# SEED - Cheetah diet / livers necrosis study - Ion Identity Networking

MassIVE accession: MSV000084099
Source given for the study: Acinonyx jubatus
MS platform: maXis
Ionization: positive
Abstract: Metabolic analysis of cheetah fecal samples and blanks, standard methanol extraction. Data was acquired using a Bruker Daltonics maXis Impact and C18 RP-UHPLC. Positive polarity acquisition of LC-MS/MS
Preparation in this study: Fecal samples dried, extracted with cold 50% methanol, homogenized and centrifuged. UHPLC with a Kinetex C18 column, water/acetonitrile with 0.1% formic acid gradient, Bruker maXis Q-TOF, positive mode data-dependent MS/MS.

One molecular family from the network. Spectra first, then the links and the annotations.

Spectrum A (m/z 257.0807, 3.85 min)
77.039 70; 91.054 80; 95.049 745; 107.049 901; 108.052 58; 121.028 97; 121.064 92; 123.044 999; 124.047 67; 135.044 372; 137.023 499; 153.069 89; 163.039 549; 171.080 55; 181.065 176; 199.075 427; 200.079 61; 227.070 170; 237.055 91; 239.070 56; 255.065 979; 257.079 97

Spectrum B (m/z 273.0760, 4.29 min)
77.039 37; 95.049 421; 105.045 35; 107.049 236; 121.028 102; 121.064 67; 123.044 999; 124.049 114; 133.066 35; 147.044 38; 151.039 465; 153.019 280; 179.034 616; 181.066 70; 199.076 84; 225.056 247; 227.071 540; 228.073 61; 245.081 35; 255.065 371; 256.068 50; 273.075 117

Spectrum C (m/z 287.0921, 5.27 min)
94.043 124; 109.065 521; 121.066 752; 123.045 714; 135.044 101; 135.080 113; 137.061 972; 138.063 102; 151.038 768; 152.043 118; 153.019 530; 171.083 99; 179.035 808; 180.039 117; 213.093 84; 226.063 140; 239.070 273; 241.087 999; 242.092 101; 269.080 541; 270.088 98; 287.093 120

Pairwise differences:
B = A +O (15.995)
C = B +CH2 (14.016)

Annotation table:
A: [M+H]+ of Dihydrodaidzein (C15H12O4); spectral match. O=C1c2ccc(O)cc2OCC1c1ccc(O)cc1. Class: Phenylpropanoids and polyketides / Isoflavonoids.
B: Composition C15H13O5+; not identified further. Likely class: Isoflavonoids. Estimated probability 1.00.
C: C16H15O5+; most likely C16H14O5 as [M+H]+. No structure assigned.
